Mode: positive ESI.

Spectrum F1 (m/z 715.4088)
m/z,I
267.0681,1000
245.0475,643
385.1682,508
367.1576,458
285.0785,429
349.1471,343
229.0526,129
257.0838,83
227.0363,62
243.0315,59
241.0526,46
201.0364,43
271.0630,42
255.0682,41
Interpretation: No confident match or formula. Eluted at 594 s.

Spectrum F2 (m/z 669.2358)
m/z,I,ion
669.2375,1000,C29H42NaO16+ (precursor)
625.2471,314,C28H42NaO14+ (CO2 lost)
583.2366,126,C26H40NaO13+ (C3H2O3 lost)
463.1933,47,C22H32NaO9+
389.1054,30,C14H22NaO11+
421.1825,27,C20H30NaO8+
287.1254,19,C15H20NaO4+
347.0964,18,
259.1302,17,C14H20NaO3+
433.0963,10,
352.1766,10,
Interpretation: Ion C29H42NaO16+, likely [M+Na]+ of C29H42O16; structure open. Eluted at 598 s.

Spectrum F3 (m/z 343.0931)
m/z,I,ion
343.0931,1000,C17H15N2O6+ (precursor)
325.0820,608,C17H13N2O5+ (H2O lost)
242.0452,473,C13H8NO4+ (C4H7NO2 lost)
280.0602,358,C16H10NO4+ (CH5NO2 lost)
269.0558,155,C14H9N2O4+ (C3H6O2 lost)
283.0711,150,C15H11N2O4+ (C2H4O2 lost)
214.0502,148,C12H8NO3+ (C5H7NO3 lost)
281.0916,121,C16H13N2O3+ (CH2O3 lost)
297.0868,113,C16H13N2O4+ (CH2O2 lost)
281.0555,107,C15H9N2O4+ (C2H6O2 lost)
257.0559,103,C13H9N2O4+ (C4H6O2 lost)
256.0605,97,C14H10NO4+ (C3H5NO2 lost)
244.0610,81,C13H10NO4+ (C4H5NO2 lost)
252.0657,63,C15H10NO3+ (C2H5NO3 lost)
Interpretation: Ion C17H15N2O6+, likely [M+H]+ of C17H14N2O6; structure open. Eluted at 600 s.

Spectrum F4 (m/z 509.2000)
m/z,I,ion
509.1991,1000,C23H34NaO11+ (precursor)
289.0530,476,C9H14NaO9+
465.2097,291,C22H34NaO9+ (CO2 lost)
245.0638,90,C8H14NaO7+
447.1983,74,C22H32NaO8+ (CH2O3 lost)
491.1882,66,C23H32NaO10+ (H2O lost)
248.1646,56,
423.2000,56,C20H32NaO8+ (C3H2O3 lost)
131.0494,37,C9H7O+
405.1905,33,
203.0523,26,C6H12NaO6+
249.1678,25,
227.0529,21,C8H12NaO6+
202.1592,21,
Interpretation: Ion C23H34NaO11+, likely [M+Na]+ of C23H34O11; structure open. Eluted at 607 s.

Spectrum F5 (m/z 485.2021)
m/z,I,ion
191.1433,1000,C13H19O+
219.1384,552,C14H19O2+
237.1488,512,C14H21O3+
173.1327,316,C13H17+
85.0286,284,C4H5O2+
145.1014,284,C11H13+
131.0857,226,C10H11+
163.0756,219,C10H11O2+
201.1275,206,C14H17O+
127.0391,204,C6H7O3+
109.0649,148,C7H9O+
97.0286,137,C5H5O2+
87.0078,126,C3H3O3+
105.0184,117,C3H5O4+
Interpretation: Ion C23H33O11+, likely [M+H]+ of C23H32O11; structure open. Eluted at 615 s.

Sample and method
Species: Solanum lycopersicum
Acquired on: Q Exactive
Preparation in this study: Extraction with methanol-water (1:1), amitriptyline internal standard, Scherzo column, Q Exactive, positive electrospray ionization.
Extract: methanol-water (1:1)
Method: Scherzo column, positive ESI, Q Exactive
Material: Mesocarp
Project: Tomato Endophyte Positive Mode
Tags: Tomato, Endophyte
